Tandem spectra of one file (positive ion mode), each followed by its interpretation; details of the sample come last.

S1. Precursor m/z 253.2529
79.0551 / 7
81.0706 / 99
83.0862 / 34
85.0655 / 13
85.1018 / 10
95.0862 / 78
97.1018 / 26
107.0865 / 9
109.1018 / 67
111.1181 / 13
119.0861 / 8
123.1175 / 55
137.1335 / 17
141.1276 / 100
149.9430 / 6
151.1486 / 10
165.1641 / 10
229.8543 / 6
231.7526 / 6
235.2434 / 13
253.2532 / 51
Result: Composition C17H33O+; not identified further. (p = 1.00). Retention 10.1 min.
Peak formulas, by exact mass: 253.2532 C17H33O+ precursor; 235.2434 C17H31+; 165.1641 C12H21+; 151.1486 C11H19+; 141.1276 C9H17O+; 137.1335 C10H17+; 123.1175 C9H15+; 111.1181 C8H15+; 109.1018 C8H13+; 107.0865 C8H11+; 97.1018 C7H13+; 95.0862 C7H11+; 85.1018 C6H13+; 85.0655 C5H9O+; 83.0862 C6H11+; 81.0706 C6H9+; 79.0551 C6H7+

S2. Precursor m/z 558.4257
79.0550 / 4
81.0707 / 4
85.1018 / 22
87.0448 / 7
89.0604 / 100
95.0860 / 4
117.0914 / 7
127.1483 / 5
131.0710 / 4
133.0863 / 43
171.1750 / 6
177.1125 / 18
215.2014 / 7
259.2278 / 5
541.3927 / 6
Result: C27H60NO10+; most likely C27H56O10 as [M+NH4]+. No structure assigned. (p = 0.96). Retention 9.0 min.
Peak formulas, by exact mass: 259.2278 C15H31O3+; 215.2014 C13H27O2+; 177.1125 C8H17O4+; 171.1750 C11H23O+; 133.0863 C6H13O3+; 131.0710 C6H11O3+; 127.1483 C9H19+; 117.0914 C6H13O2+; 95.0860 C7H11+; 89.0604 C4H9O2+; 87.0448 C4H7O2+; 85.1018 C6H13+; 81.0707 C6H9+; 79.0550 C6H7+
Possible structures for C27H56O10 [M+NH4]+ (probability): CCCCCCCCCOCCOCCOCCOCCOCCOCCOCCOCCOCCO (0.48); none of these (0.52)

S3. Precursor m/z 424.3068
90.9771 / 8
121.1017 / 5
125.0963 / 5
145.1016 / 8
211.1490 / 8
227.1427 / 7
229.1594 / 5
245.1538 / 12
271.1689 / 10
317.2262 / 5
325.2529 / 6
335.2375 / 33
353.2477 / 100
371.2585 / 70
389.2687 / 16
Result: Composition C24H42NO5+; not identified further. Likely class: Steroids and steroid derivatives. (p = 1.00). Retention 7.3 min.
Peak formulas, by exact mass: 389.2687 C24H37O4+; 371.2585 C24H35O3+; 353.2477 C24H33O2+; 335.2375 C24H31O+; 325.2529 C23H33O+; 229.1594 C16H21O+; 211.1490 C16H19+; 145.1016 C11H13+; 125.0963 C8H13O+; 121.1017 C9H13+

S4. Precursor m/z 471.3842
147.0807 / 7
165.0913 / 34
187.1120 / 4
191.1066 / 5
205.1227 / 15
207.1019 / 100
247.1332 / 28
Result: Composition C31H51O3+; not identified further. (p = 1.00). Retention 11.4 min.
Peak formulas, by exact mass: 247.1332 C15H19O3+; 207.1019 C12H15O3+; 205.1227 C13H17O2+; 191.1066 C12H15O2+; 187.1120 C13H15O+; 165.0913 C10H13O2+; 147.0807 C10H11O+

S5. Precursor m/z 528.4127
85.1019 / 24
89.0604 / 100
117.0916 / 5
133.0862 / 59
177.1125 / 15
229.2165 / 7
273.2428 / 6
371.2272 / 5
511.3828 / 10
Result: C26H58NO9+; most likely C26H54O9 as [M+NH4]+. No structure assigned. (p = 0.99). Retention 9.4 min.
Peak formulas, by exact mass: 273.2428 C16H33O3+; 229.2165 C14H29O2+; 177.1125 C8H17O4+; 133.0862 C6H13O3+; 117.0916 C6H13O2+; 89.0604 C4H9O2+; 85.1019 C6H13+
Possible structures for C26H54O9 [M+NH4]+ (probability): CCCCCCCCCCOCCOCCOCCOCCOCCOCCOCCOCCO (0.46); CC(C)CCCCCCCOCCOCCOCCOCCOCCOCCOCCOCCO (0.05); none of these (0.49)

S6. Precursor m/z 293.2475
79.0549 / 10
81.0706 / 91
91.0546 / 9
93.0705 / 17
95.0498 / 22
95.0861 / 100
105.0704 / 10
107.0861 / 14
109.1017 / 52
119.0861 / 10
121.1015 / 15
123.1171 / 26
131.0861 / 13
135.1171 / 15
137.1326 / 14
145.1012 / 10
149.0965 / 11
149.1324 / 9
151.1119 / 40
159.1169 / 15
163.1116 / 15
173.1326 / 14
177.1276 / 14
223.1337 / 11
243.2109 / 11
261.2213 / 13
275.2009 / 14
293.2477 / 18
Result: C19H33O2+; most likely C19H32O2 as [M+H]+. No structure assigned. (p = 0.93). Retention 10.1 min.
Peak formulas, by exact mass: 293.2477 C19H33O2+ precursor; 261.2213 C18H29O+; 243.2109 C18H27+; 177.1276 C12H17O+; 163.1116 C11H15O+; 159.1169 C12H15+; 151.1119 C10H15O+; 149.1324 C11H17+; 149.0965 C10H13O+; 145.1012 C11H13+; 137.1326 C10H17+; 135.1171 C10H15+; 131.0861 C10H11+; 123.1171 C9H15+; 121.1015 C9H13+; 119.0861 C9H11+; 109.1017 C8H13+; 107.0861 C8H11+; 105.0704 C8H9+; 95.0861 C7H11+; 95.0498 C6H7O+; 93.0705 C7H9+; 91.0546 C7H7+; 81.0706 C6H9+; 79.0549 C6H7+

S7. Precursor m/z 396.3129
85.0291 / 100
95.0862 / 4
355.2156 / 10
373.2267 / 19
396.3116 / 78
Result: Composition C23H42NO4+; not identified further. Likely class: Fatty Acyls. (p = 1.00). Retention 9.0 min.
Peak formulas, by exact mass: 396.3116 C23H42NO4+ precursor; 95.0862 C7H11+; 85.0291 C4H5O2+

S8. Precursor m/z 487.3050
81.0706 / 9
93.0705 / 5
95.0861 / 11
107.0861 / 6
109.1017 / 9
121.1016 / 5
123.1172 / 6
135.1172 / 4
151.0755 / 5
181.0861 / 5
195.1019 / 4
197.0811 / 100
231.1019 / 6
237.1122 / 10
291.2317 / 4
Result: Composition C29H43O6+; not identified further. (p = 1.00). Retention 10.3 min.
Peak formulas, by exact mass: 291.2317 C19H31O2+; 237.1122 C13H17O4+; 231.1019 C14H15O3+; 197.0811 C10H13O4+; 195.1019 C11H15O3+; 181.0861 C10H13O3+; 151.0755 C9H11O2+; 135.1172 C10H15+; 123.1172 C9H15+; 121.1016 C9H13+; 109.1017 C8H13+; 107.0861 C8H11+; 95.0861 C7H11+; 93.0705 C7H9+; 81.0706 C6H9+

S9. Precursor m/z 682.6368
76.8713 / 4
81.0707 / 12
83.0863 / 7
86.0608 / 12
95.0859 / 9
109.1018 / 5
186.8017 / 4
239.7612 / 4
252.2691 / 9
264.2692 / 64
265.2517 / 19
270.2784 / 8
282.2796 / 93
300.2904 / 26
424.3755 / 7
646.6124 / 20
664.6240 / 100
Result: C42H84NO5+; most likely C42H83NO5 as [M+H]+. No structure assigned. Likely class: Sphingolipids. (p = 0.98). Retention 13.7 min.
Peak formulas, by exact mass: 664.6240 C42H82NO4+; 300.2904 C18H38NO2+; 282.2796 C18H36NO+; 264.2692 C18H34N+; 252.2691 C17H34N+; 109.1018 C8H13+; 95.0859 C7H11+; 86.0608 C4H8NO+; 83.0863 C6H11+; 81.0707 C6H9+

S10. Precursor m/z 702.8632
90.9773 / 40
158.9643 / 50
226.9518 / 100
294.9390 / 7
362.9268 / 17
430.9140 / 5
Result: Unassigned. Retention 12.6 min.

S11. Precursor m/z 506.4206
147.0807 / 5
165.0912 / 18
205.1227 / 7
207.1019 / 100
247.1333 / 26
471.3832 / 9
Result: Composition C31H56NO4+; not identified further. Likely class: Prenol lipids. (p = 1.00). Retention 11.5 min.
Peak formulas, by exact mass: 471.3832 C31H51O3+; 247.1333 C15H19O3+; 207.1019 C12H15O3+; 205.1227 C13H17O2+; 165.0912 C10H13O2+; 147.0807 C10H11O+

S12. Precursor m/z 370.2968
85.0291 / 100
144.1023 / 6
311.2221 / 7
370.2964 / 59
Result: CAR 14:1, C21H39NO4, [M+H]+; acylcarnitine by its class-specific fragments. Retention 8.8 min.
Peak formulas, by exact mass: 370.2964 C21H40NO4+ precursor; 311.2221 C18H31O4+; 144.1023 C7H14NO2+; 85.0291 C4H5O2+

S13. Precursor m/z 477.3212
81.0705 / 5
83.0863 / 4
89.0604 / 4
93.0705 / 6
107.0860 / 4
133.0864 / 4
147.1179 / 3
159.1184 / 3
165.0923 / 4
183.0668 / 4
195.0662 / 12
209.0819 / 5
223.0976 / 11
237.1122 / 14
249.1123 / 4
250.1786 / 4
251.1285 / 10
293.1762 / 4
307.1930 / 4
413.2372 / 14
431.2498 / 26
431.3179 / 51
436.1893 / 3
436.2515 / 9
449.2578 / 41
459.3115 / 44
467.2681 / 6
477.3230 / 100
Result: Composition C28H45O6+; not identified further. (p = 0.95). Retention 9.0 min.
Peak formulas, by exact mass: 477.3230 C28H45O6+ precursor; 459.3115 C28H43O5+; 431.3179 C27H43O4+; 307.1930 C18H27O4+; 293.1762 C17H25O4+; 251.1285 C14H19O4+; 249.1123 C14H17O4+; 237.1122 C13H17O4+; 223.0976 C12H15O4+; 209.0819 C11H13O4+; 195.0662 C10H11O4+; 183.0668 C9H11O4+; 165.0923 C10H13O2+; 159.1184 C12H15+; 147.1179 C11H15+; 107.0860 C8H11+; 93.0705 C7H9+; 83.0863 C6H11+; 81.0705 C6H9+

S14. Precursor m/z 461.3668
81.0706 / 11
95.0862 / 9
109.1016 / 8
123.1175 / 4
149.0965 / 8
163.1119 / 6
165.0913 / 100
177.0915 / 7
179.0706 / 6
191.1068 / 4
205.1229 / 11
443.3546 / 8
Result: C26H53O4S+ fits the precursor and fragments; [M+H]+ of C26H52O4S. Structure not assigned. Retention 10.0 min.
Peak formulas, by exact mass: 165.0913 C10H13O2+; 163.1119 C11H15O+; 149.0965 C10H13O+; 123.1175 C9H15+; 109.1016 C8H13+; 95.0862 C7H11+; 81.0706 C6H9+

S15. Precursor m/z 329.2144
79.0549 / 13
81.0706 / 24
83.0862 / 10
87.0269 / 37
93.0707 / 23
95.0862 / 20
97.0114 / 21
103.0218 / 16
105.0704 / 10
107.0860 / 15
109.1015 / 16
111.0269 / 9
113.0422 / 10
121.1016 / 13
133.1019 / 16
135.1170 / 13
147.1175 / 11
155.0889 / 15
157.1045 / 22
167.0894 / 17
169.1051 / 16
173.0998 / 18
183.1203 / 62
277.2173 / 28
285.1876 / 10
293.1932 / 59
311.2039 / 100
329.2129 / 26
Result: Composition C18H33O3S+; not identified further. (p = 0.91). Retention 8.6 min.
Peak formulas, by exact mass: 329.2129 C18H33O3S+ precursor; 311.2039 C18H31O2S+; 293.1932 C18H29OS+; 277.2173 C18H29O2+; 183.1203 C11H19S+; 173.0998 C9H17OS+; 169.1051 C10H17S+; 167.0894 C10H15S+; 157.1045 C9H17S+; 155.0889 C9H15S+; 147.1175 C11H15+; 135.1170 C10H15+; 133.1019 C10H13+; 121.1016 C9H13+; 113.0422 C6H9S+; 111.0269 C6H7S+; 109.1015 C8H13+; 107.0860 C8H11+; 105.0704 C8H9+; 103.0218 C4H7OS+; 97.0114 C5H5S+; 95.0862 C7H11+; 93.0707 C7H9+; 87.0269 C4H7S+; 83.0862 C6H11+; 81.0706 C6H9+; 79.0549 C6H7+

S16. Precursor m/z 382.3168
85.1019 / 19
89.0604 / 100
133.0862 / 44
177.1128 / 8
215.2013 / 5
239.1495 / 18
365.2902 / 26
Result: C19H44NO6+; most likely C19H40O6 as [M+NH4]+. No structure assigned. (p = 1.00). Retention 9.1 min.
Peak formulas, by exact mass: 365.2902 C19H41O6+; 239.1495 C10H23O6+; 177.1128 C8H17O4+; 133.0862 C6H13O3+; 89.0604 C4H9O2+; 85.1019 C6H13+
Possible structures for C19H40O6 [M+NH4]+ (probability): 3,6,9,12,15-Pentaoxatetracosan-1-ol, CCCCCCCCCOCCOCCOCCOCCOCCO (0.30); CC(C)CCCCCCOCCOCCOCCOCCOCCO (0.05); CCCCCC(C)CCOCCOCCOCCOCCOCCO (0.03); none of these (0.62)

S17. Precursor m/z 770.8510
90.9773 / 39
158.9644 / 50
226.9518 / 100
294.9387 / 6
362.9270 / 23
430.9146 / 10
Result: No annotation. Retention 12.6 min.

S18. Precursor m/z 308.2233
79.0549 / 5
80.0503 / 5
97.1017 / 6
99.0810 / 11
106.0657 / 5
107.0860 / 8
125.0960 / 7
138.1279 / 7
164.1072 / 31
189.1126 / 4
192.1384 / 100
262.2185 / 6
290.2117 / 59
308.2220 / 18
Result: Composition C18H30NO3+; not identified further. (p = 1.00). Retention 9.3 min.
Peak formulas, by exact mass: 308.2220 C18H30NO3+ precursor; 290.2117 C18H28NO2+; 262.2185 C17H28NO+; 192.1384 C12H18NO+; 164.1072 C10H14NO+; 138.1279 C9H16N+; 125.0960 C8H13O+; 107.0860 C8H11+; 106.0657 C7H8N+; 99.0810 C6H11O+; 97.1017 C7H13+; 80.0503 C5H6N+; 79.0549 C6H7+

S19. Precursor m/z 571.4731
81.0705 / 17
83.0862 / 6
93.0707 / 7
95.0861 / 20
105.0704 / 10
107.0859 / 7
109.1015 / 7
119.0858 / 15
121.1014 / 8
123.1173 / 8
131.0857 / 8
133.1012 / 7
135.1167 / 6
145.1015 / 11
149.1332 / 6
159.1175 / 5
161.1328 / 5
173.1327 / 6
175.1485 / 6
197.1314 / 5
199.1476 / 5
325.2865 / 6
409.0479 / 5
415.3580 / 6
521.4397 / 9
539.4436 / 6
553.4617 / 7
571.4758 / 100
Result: Tentative composition C37H63O4+. This ion alone may not settle the call. (p = 0.62). Retention 11.4 min.
Peak formulas, by exact mass: 571.4758 C37H63O4+ precursor; 553.4617 C37H61O3+; 521.4397 C36H57O2+; 415.3580 C28H47O2+; 175.1485 C13H19+; 173.1327 C13H17+; 161.1328 C12H17+; 159.1175 C12H15+; 149.1332 C11H17+; 145.1015 C11H13+; 135.1167 C10H15+; 133.1012 C10H13+; 131.0857 C10H11+; 123.1173 C9H15+; 121.1014 C9H13+; 119.0858 C9H11+; 109.1015 C8H13+; 107.0859 C8H11+; 105.0704 C8H9+; 95.0861 C7H11+; 93.0707 C7H9+; 83.0862 C6H11+; 81.0705 C6H9+

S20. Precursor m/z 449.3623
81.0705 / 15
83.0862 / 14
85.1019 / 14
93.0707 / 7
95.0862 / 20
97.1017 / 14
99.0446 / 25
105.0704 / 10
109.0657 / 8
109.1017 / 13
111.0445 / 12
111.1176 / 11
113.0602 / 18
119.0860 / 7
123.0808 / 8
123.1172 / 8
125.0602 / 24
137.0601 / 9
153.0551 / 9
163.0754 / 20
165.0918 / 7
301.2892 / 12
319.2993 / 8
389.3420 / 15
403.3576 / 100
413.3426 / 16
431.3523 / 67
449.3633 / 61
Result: Composition C28H49O4+; not identified further. (p = 0.94). Retention 10.9 min.
Peak formulas, by exact mass: 449.3633 C28H49O4+ precursor; 431.3523 C28H47O3+; 413.3426 C28H45O2+; 403.3576 C27H47O2+; 389.3420 C26H45O2+; 319.2993 C22H39O+; 301.2892 C22H37+; 165.0918 C10H13O2+; 163.0754 C10H11O2+; 153.0551 C8H9O3+; 137.0601 C8H9O2+; 125.0602 C7H9O2+; 123.1172 C9H15+; 123.0808 C8H11O+; 119.0860 C9H11+; 113.0602 C6H9O2+; 111.1176 C8H15+; 111.0445 C6H7O2+; 109.1017 C8H13+; 109.0657 C7H9O+; 105.0704 C8H9+; 99.0446 C5H7O2+; 97.1017 C7H13+; 95.0862 C7H11+; 93.0707 C7H9+; 85.1019 C6H13+; 83.0862 C6H11+; 81.0705 C6H9+

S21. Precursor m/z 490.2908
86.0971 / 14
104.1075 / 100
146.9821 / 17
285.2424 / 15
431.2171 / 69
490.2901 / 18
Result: C22H46NO7P, seen as [M+Na]+: LPC 14:0. Retention 8.7 min.
Peak formulas, by exact mass: 490.2901 C22H46NNaO7P+ precursor; 431.2171 C19H37NaO7P+; 285.2424 C17H33O3+; 146.9821 C2H5NaO4P+; 104.1075 C5H14NO+; 86.0971 C5H12N+

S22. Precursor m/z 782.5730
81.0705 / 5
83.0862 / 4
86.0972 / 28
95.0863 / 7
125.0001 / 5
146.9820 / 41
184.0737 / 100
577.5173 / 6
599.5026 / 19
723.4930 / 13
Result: Composition C42H82NNaO8P+; not identified further. Likely class: Glycerophospholipids. (p = 0.95). Retention 10.4 min.
Peak formulas, by exact mass: 723.4930 C39H73NaO8P+; 599.5026 C37H68NaO4+; 577.5173 C35H70NaO4+; 146.9820 C2H5NaO4P+; 95.0863 C7H11+; 86.0972 C5H12N+; 83.0862 C6H11+; 81.0705 C6H9+

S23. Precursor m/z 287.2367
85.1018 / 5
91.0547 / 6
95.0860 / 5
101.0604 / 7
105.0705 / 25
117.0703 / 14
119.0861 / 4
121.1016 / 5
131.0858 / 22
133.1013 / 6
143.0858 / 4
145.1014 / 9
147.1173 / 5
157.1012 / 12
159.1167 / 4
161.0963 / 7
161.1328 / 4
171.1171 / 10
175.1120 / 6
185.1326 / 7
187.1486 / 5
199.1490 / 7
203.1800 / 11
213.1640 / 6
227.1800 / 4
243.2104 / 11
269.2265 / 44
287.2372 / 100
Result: Composition C20H31O+; not identified further. (p = 1.00). Retention 10.4 min.
Peak formulas, by exact mass: 287.2372 C20H31O+ precursor; 269.2265 C20H29+; 227.1800 C17H23+; 213.1640 C16H21+; 203.1800 C15H23+; 199.1490 C15H19+; 187.1486 C14H19+; 185.1326 C14H17+; 175.1120 C12H15O+; 171.1171 C13H15+; 161.1328 C12H17+; 161.0963 C11H13O+; 159.1167 C12H15+; 157.1012 C12H13+; 147.1173 C11H15+; 145.1014 C11H13+; 143.0858 C11H11+; 133.1013 C10H13+; 131.0858 C10H11+; 121.1016 C9H13+; 119.0861 C9H11+; 117.0703 C9H9+; 105.0705 C8H9+; 95.0860 C7H11+; 91.0547 C7H7+; 85.1018 C6H13+

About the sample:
Sample origin: Mus musculus
MS platform: Q Exactive
Material: feces
Health: healthy
Extract: methanol-water (4:1)
Method: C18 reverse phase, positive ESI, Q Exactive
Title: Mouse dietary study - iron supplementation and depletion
